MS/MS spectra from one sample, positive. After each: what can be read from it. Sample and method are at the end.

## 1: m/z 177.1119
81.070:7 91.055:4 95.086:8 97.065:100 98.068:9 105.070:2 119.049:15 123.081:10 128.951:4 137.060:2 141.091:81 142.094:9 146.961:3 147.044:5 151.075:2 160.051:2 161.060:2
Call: C8H17O4+; most likely C8H16O4 as [M+H]+. No structure assigned. Estimated probability 0.97. Elutes at 0.6 min.
Peaks: 81.070 C6H9+; 91.055 C7H7+; 95.086 C7H11+; 97.065 C6H9O+; 141.091 C8H13O2+
Candidates for C8H16O4 [M+H]+, with the chance of each: CC(O)C1(O)CCC(O)OC1C (in silico), p=0.18; 2,3-Dihydropyrenophorolic acid, CC(O)CCC(O)CCC(=O)O, p=0.04; something else, p=0.78

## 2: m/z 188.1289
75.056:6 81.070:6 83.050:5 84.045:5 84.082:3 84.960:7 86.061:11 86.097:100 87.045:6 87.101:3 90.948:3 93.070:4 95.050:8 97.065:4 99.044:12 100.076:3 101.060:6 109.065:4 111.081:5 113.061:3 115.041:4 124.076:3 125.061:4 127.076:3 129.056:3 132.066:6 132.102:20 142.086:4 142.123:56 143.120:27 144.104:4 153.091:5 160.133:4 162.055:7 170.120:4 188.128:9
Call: The ion is C9H18NO3+. Class: Carboxylic acids and derivatives. Estimated probability 1.00. Elutes at 0.5 min.
Peaks: 81.070 C6H9+; 83.050 C5H7O+; 84.045 C4H6NO+; 86.061 C4H8NO+; 86.097 C5H12N+; 87.045 C4H7O2+; 93.070 C7H9+; 95.050 C6H7O+; 97.065 C6H9O+; 99.044 C5H7O2+; 101.060 C5H9O2+; 109.065 C7H9O+; 111.081 C7H11O+; 132.066 C5H10NO3+; 132.102 C6H14NO2+; 142.123 C8H16NO+; 153.091 C9H13O2+; 188.128 precursor

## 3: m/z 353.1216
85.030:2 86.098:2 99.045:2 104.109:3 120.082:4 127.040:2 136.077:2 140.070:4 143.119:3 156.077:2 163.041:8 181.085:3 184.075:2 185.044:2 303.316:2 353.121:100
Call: No confident match or formula. Elutes at 1.3 min.

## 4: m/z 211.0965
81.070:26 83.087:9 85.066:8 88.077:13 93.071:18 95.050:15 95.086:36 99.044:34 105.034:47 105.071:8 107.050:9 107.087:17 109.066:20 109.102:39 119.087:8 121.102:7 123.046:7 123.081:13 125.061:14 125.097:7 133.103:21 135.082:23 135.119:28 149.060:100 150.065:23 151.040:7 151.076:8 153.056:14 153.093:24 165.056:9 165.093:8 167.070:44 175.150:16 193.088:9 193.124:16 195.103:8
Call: The ion is C11H15O4+. Estimated probability 0.99. Elutes at 0.1 min.
Peaks: 81.070 C6H9+; 83.087 C6H11+; 95.086 C7H11+; 99.044 C5H7O2+; 105.034 C7H5O+; 105.071 C8H9+; 109.102 C8H13+; 125.061 C7H9O2+; 149.060 C9H9O2+; 151.076 C9H11O2+; 167.070 C9H11O3+

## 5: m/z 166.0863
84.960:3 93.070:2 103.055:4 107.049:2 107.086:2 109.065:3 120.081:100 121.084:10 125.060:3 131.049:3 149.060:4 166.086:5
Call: The ion is C9H12NO2+. Class: Carboxylic acids and derivatives. Estimated probability 1.00. Elutes at 0.8 min.
Peaks: 103.055 C8H7+; 120.081 C8H10N+; 166.086 precursor

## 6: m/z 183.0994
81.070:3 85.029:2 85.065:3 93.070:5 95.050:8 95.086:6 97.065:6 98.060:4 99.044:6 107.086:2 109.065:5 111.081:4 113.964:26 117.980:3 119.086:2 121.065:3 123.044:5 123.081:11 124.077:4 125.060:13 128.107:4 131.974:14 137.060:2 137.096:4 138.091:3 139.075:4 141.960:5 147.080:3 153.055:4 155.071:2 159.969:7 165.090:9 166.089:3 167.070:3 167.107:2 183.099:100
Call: No confident match or formula. Elutes at 1.2 min.

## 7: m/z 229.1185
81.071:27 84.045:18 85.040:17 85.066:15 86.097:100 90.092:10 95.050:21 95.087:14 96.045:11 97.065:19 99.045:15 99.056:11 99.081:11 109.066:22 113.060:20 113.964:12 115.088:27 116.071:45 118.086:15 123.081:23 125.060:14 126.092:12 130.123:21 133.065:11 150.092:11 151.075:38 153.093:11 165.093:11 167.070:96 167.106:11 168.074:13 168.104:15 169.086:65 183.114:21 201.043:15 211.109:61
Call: No confident match or formula. Elutes at 0.7 min.

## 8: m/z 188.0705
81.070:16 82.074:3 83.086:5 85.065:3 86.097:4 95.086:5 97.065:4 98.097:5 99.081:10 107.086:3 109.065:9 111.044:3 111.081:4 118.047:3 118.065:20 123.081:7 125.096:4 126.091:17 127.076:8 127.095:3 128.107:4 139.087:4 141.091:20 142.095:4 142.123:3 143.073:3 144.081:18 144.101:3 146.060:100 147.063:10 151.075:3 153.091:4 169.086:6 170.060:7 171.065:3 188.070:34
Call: The ion is C11H10NO2+. Estimated probability 1.00. Elutes at 1.0 min.
Peaks: 118.065 C8H8N+; 144.081 C10H10N+; 146.060 C9H8NO+; 170.060 C11H8NO+; 188.070 precursor

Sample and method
Source: Homo sapiens
Acquired on: Q Exactive
Material: skin swab
Dataset: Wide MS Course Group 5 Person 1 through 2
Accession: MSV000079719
